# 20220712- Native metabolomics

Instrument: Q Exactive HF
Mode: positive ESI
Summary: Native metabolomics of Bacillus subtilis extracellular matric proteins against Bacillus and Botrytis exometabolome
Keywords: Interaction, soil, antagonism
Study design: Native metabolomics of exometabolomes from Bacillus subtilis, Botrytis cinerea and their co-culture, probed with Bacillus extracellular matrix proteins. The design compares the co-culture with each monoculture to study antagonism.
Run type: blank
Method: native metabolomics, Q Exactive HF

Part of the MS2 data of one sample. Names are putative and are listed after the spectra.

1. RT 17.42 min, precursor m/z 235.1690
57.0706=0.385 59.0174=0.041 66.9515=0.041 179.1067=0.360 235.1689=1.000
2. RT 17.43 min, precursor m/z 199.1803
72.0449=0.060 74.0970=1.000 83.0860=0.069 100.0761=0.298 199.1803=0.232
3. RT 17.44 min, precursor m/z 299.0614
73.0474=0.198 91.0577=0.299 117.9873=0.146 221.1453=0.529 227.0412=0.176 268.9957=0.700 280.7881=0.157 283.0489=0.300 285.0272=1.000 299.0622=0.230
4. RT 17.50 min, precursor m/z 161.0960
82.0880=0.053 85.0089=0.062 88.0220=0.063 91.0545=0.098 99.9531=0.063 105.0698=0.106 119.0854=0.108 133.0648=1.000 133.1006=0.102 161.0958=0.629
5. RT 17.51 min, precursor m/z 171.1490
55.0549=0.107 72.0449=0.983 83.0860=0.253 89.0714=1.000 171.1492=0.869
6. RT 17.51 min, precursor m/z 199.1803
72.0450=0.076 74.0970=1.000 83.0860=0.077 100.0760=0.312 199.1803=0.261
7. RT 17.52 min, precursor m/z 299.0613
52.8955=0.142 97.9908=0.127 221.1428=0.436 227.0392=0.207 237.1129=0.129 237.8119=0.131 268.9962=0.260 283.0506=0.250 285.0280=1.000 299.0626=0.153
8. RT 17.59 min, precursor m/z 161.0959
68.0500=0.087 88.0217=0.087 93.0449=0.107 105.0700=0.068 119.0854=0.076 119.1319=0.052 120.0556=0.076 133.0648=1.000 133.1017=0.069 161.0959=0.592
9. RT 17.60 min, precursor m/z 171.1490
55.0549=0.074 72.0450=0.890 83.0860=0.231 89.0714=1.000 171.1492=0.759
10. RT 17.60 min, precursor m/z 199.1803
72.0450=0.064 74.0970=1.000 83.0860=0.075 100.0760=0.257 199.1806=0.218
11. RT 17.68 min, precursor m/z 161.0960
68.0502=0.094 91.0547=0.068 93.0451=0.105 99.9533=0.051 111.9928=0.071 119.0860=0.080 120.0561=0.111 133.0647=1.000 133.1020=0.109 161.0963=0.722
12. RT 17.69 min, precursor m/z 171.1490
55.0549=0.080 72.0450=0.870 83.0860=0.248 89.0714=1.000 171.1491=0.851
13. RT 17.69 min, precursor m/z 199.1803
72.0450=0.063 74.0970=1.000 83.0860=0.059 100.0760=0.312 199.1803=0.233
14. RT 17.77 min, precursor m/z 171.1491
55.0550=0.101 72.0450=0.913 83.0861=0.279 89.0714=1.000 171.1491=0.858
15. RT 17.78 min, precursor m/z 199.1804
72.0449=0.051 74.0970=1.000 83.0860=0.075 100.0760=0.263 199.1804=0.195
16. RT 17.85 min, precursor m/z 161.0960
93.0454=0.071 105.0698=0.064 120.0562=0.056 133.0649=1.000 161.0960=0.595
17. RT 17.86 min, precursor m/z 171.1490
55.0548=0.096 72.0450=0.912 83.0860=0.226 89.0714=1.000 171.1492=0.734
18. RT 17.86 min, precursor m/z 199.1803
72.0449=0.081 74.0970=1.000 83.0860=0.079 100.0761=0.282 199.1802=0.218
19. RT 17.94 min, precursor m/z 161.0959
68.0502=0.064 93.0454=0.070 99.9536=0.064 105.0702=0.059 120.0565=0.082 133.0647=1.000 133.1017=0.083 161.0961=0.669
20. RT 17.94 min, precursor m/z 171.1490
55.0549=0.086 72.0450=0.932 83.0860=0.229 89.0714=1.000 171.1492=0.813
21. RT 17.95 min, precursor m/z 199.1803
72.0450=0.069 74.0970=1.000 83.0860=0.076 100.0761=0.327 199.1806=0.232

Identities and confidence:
1 (235.1690): C15H23O2+; most likely C15H22O2 as [M+H]+. No structure assigned.
Annotated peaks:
- 57.0706 = C4H9+
- 179.1067 = C11H15O2+
- 235.1689 = C15H23O2+ (precursor)
Chance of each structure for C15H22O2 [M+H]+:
- 44% 3,5-Ditert-butyl-4-hydroxybenzaldehyde, CC(C)(C)c1cc(C=O)cc(C(C)(C)C)c1O
- 7% 3,5-Di-tert-butylsalicylaldehyde, CC(C)(C)c1cc(C=O)c(O)c(C(C)(C)C)c1
- 49% not listed
2 (199.1803): C11H23N2O+; most likely C11H22N2O as [M+H]+. No structure assigned. (p = 0.96).
Annotated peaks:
- 72.0449 = C3H6NO+
- 74.0970 = C4H12N+
- 83.0860 = C6H11+
- 100.0761 = C5H10NO+
- 199.1803 = C11H23N2O+ (precursor)
Chance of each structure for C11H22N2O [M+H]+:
- 20% 3-cyclohexyl-1,1-diethylurea, CCN(CC)C(=O)NC1CCCCC1
- 80% not listed
3 (299.0614): Unknown.
4 (161.0960): Composition C11H13O+; not identified further.
Annotated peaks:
- 91.0545 = C7H7+
- 105.0698 = C8H9+
- 119.0854 = C9H11+
- 133.0648 = C9H9O+
- 133.1006 = C10H13+
- 161.0958 = C11H13O+ (precursor)
Chance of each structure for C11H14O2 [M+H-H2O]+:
- 6% 3-(4-ethylphenyl)propanoic Acid, CCc1ccc(CCC(=O)O)cc1
- 6% Ethyl 3-phenylpropionate, CCOC(=O)CCc1ccccc1
- 88% not listed
5 (171.1490): C9H19N2O+; most likely C9H18N2O as [M+H]+. No structure assigned. (p = 0.90).
Annotated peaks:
- 55.0549 = C4H7+
- 72.0449 = C3H6NO+
- 83.0860 = C6H11+
- 89.0714 = C3H9N2O+
- 171.1492 = C9H19N2O+ (precursor)
Chance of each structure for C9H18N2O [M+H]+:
- 28% 3-Cyclohexyl-1,1-dimethylurea, CN(C)C(=O)NC1CCCCC1
- 72% not listed
6 (199.1803): C11H23N2O+; most likely C11H22N2O as [M+H]+. No structure assigned.
Annotated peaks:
- 72.0450 = C3H6NO+
- 74.0970 = C4H12N+
- 83.0860 = C6H11+
- 100.0760 = C5H10NO+
- 199.1803 = C11H23N2O+ (precursor)
Chance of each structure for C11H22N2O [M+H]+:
- 20% 3-cyclohexyl-1,1-diethylurea, CCN(CC)C(=O)NC1CCCCC1
- 80% not listed
7 (299.0613): Unassigned.
8 (161.0959): Composition C11H13O+; not identified further. (p = 1.00).
Annotated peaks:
- 105.0700 = C8H9+
- 119.0854 = C9H11+
- 133.0648 = C9H9O+
- 133.1017 = C10H13+
- 161.0959 = C11H13O+ (precursor)
Chance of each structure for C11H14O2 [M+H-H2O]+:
- 6% 3-(4-ethylphenyl)propanoic Acid, CCc1ccc(CCC(=O)O)cc1
- 6% Ethyl 3-phenylpropionate, CCOC(=O)CCc1ccccc1
- 88% not listed
9 (171.1490): C9H19N2O+; most likely C9H18N2O as [M+H]+. No structure assigned. (p = 0.91).
Annotated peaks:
- 55.0549 = C4H7+
- 72.0450 = C3H6NO+
- 83.0860 = C6H11+
- 89.0714 = C3H9N2O+
- 171.1492 = C9H19N2O+ (precursor)
Chance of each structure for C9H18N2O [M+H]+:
- 28% 3-Cyclohexyl-1,1-dimethylurea, CN(C)C(=O)NC1CCCCC1
- 72% not listed
10 (199.1803): C11H23N2O+; most likely C11H22N2O as [M+H]+. No structure assigned. (p = 0.96).
Annotated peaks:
- 72.0450 = C3H6NO+
- 74.0970 = C4H12N+
- 83.0860 = C6H11+
- 100.0760 = C5H10NO+
- 199.1806 = C11H23N2O+ (precursor)
Chance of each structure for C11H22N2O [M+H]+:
- 20% 3-cyclohexyl-1,1-diethylurea, CCN(CC)C(=O)NC1CCCCC1
- 80% not listed
11 (161.0960): Composition C11H13O+; not identified further. (p = 1.00).
Annotated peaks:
- 91.0547 = C7H7+
- 119.0860 = C9H11+
- 133.0647 = C9H9O+
- 133.1020 = C10H13+
- 161.0963 = C11H13O+ (precursor)
Chance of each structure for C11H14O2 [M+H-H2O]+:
- 6% 3-(4-ethylphenyl)propanoic Acid, CCc1ccc(CCC(=O)O)cc1
- 6% Ethyl 3-phenylpropionate, CCOC(=O)CCc1ccccc1
- 88% not listed
12 (171.1490): C9H19N2O+; most likely C9H18N2O as [M+H]+. No structure assigned.
Annotated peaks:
- 55.0549 = C4H7+
- 72.0450 = C3H6NO+
- 83.0860 = C6H11+
- 89.0714 = C3H9N2O+
- 171.1491 = C9H19N2O+ (precursor)
Chance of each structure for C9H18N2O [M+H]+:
- 28% 3-Cyclohexyl-1,1-dimethylurea, CN(C)C(=O)NC1CCCCC1
- 72% not listed
13 (199.1803): C11H23N2O+; most likely C11H22N2O as [M+H]+. No structure assigned. (p = 0.96).
Annotated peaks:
- 72.0450 = C3H6NO+
- 74.0970 = C4H12N+
- 83.0860 = C6H11+
- 100.0760 = C5H10NO+
- 199.1803 = C11H23N2O+ (precursor)
Chance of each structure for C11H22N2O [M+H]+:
- 20% 3-cyclohexyl-1,1-diethylurea, CCN(CC)C(=O)NC1CCCCC1
- 80% not listed
14 (171.1491): C9H19N2O+; most likely C9H18N2O as [M+H]+. No structure assigned.
Annotated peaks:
- 55.0550 = C4H7+
- 72.0450 = C3H6NO+
- 83.0861 = C6H11+
- 89.0714 = C3H9N2O+
- 171.1491 = C9H19N2O+ (precursor)
Chance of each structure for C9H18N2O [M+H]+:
- 28% 3-Cyclohexyl-1,1-dimethylurea, CN(C)C(=O)NC1CCCCC1
- 72% not listed
15 (199.1804): C11H23N2O+; most likely C11H22N2O as [M+H]+. No structure assigned. (p = 0.96).
Annotated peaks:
- 72.0449 = C3H6NO+
- 74.0970 = C4H12N+
- 83.0860 = C6H11+
- 100.0760 = C5H10NO+
- 199.1804 = C11H23N2O+ (precursor)
Chance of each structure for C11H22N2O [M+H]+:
- 20% 3-cyclohexyl-1,1-diethylurea, CCN(CC)C(=O)NC1CCCCC1
- 80% not listed
16 (161.0960): Composition C11H13O+; not identified further.
Annotated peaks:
- 105.0698 = C8H9+
- 133.0649 = C9H9O+
- 161.0960 = C11H13O+ (precursor)
Chance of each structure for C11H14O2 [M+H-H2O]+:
- 6% Ethyl 3-phenylpropionate, CCOC(=O)CCc1ccccc1
- 5% 3-(4-ethoxyphenyl)prop-2-en-1-ol, CCOc1ccc(C=CCO)cc1
- 89% not listed
17 (171.1490): C9H19N2O+; most likely C9H18N2O as [M+H]+. No structure assigned. (p = 0.91).
Annotated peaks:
- 55.0548 = C4H7+
- 72.0450 = C3H6NO+
- 83.0860 = C6H11+
- 89.0714 = C3H9N2O+
- 171.1492 = C9H19N2O+ (precursor)
Chance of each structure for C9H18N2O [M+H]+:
- 28% 3-Cyclohexyl-1,1-dimethylurea, CN(C)C(=O)NC1CCCCC1
- 72% not listed
18 (199.1803): C11H23N2O+; most likely C11H22N2O as [M+H]+. No structure assigned. Class: Organic carbonic acids and derivatives.
Annotated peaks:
- 72.0449 = C3H6NO+
- 74.0970 = C4H12N+
- 83.0860 = C6H11+
- 100.0761 = C5H10NO+
- 199.1802 = C11H23N2O+ (precursor)
Chance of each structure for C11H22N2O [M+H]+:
- 20% 3-cyclohexyl-1,1-diethylurea, CCN(CC)C(=O)NC1CCCCC1
- 80% not listed
19 (161.0959): Composition C11H13O+; not identified further.
Annotated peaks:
- 105.0702 = C8H9+
- 133.0647 = C9H9O+
- 133.1017 = C10H13+
- 161.0961 = C11H13O+ (precursor)
Chance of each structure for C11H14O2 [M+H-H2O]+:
- 6% 3-(4-ethylphenyl)propanoic Acid, CCc1ccc(CCC(=O)O)cc1
- 6% Ethyl 3-phenylpropionate, CCOC(=O)CCc1ccccc1
- 88% not listed
20 (171.1490): C9H19N2O+; most likely C9H18N2O as [M+H]+. No structure assigned. (p = 0.91).
Annotated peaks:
- 55.0549 = C4H7+
- 72.0450 = C3H6NO+
- 83.0860 = C6H11+
- 89.0714 = C3H9N2O+
- 171.1492 = C9H19N2O+ (precursor)
Chance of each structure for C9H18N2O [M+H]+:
- 28% 3-Cyclohexyl-1,1-dimethylurea, CN(C)C(=O)NC1CCCCC1
- 72% not listed
21 (199.1803): C11H23N2O+; most likely C11H22N2O as [M+H]+. No structure assigned.
Annotated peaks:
- 72.0450 = C3H6NO+
- 74.0970 = C4H12N+
- 83.0860 = C6H11+
- 100.0761 = C5H10NO+
- 199.1806 = C11H23N2O+ (precursor)
Chance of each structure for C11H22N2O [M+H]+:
- 20% 3-cyclohexyl-1,1-diethylurea, CCN(CC)C(=O)NC1CCCCC1
- 80% not listed
